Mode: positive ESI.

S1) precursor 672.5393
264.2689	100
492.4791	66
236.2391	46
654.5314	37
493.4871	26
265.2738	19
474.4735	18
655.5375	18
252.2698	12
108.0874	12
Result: Fragments are those of a hexosylceramide. Mass fits HexCer 18:1;O2/14:0, C38H73NO8, as [M+H]+. Elutes at 8.2 min.
Peak assignments: 654.5314 C38H72NO7+ loss of H2O; 492.4791 C32H62NO2+ loss of C6H12O6; 264.2689 C18H34N+

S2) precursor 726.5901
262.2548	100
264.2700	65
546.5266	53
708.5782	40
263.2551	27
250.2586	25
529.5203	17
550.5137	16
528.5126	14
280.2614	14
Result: hexosylceramide; HexCer 18:1;O2/18:1; C42H79NO8; [M+H]+. Elutes at 8.9 min.
Peak assignments: 708.5782 C42H78NO7+ loss of H2O; 529.5203 C33H69O4+ loss of C9H11NO4; 528.5126 C36H66NO+ loss of C6H14O7

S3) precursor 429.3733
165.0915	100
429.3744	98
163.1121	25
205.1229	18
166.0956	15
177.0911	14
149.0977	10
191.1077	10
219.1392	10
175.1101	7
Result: Composition C29H49O2+; not identified further. Elutes at 8.9 min.
Peak assignments: 429.3744 precursor; 205.1229 C13H17O2+; 177.0911 C11H13O2+; 165.0915 C10H13O2+; 163.1121 C11H15O+
Ranked candidates for C29H48O2 [M+H]+: Cc1c(C)c2c(c(C)c1O)CCC(C)(C=CCC(C)CCCC(C)CCCC(C)C)O2 0.26; not listed 0.74

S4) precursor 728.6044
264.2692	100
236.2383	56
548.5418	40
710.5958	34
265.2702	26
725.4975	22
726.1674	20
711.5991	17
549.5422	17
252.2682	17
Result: hexosylceramide; HexCer 36:1;O2; C42H81NO8; [M+H]+. Elutes at 9.4 min.
Peak assignments: 548.5418 C36H70NO2+ loss of C6H12O6; 264.2692 C18H34N+; 252.2682 C17H34N+; 236.2383 C16H30N+

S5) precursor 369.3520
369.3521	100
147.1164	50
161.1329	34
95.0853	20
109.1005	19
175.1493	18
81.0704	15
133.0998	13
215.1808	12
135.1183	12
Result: Composition C27H45+; not identified further. Likely class: Steroids and steroid derivatives. Elutes at 9.5 min.
Peak assignments: 369.3521 precursor; 161.1329 C12H17+; 147.1164 C11H15+; 109.1005 C8H13+; 95.0853 C7H11+; 81.0704 C6H9+

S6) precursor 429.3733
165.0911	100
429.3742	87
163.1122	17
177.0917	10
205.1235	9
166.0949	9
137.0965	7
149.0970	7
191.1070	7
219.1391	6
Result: Composition C29H49O2+; not identified further. Likely class: Prenol lipids. Elutes at 9.5 min.
Peak assignments: 429.3742 precursor; 191.1070 C12H15O2+; 177.0917 C11H13O2+; 165.0911 C10H13O2+; 163.1122 C11H15O+; 149.0970 C10H13O+; 137.0965 C9H13O+

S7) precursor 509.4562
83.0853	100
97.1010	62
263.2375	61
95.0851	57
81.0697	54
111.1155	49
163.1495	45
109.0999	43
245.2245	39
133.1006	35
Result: Composition C32H61O4+; not identified further. Likely class: Fatty Acyls. Elutes at 9.7 min.
Peak assignments: 263.2375 C18H31O+; 133.1006 C10H13+; 97.1010 C7H13+; 95.0851 C7H11+; 83.0853 C6H11+; 81.0697 C6H9+

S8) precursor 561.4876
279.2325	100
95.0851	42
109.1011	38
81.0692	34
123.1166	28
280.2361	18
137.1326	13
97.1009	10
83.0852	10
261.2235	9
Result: Composition C36H65O4+; not identified further. Likely class: Fatty Acyls. Elutes at 9.8 min.
Peak assignments: 279.2325 C18H31O2+; 137.1326 C10H17+; 123.1166 C9H15+; 109.1011 C8H13+; 97.1009 C7H13+; 95.0851 C7H11+; 83.0852 C6H11+; 81.0692 C6H9+

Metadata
Organism or sample type: Homo sapiens
Acquired on: maXis
Study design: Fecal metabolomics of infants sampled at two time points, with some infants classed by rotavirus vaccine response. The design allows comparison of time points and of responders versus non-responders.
Recent antibiotic use: <1 month
Clinical group: rotavirus vaccine non-responder
Extract: ethanol extraction
Material: stool
Dataset: CMI - UVA Fecal Metabolomics 10.11.2018
Keywords: CMI, GNPS, Fecal, Metabolomics
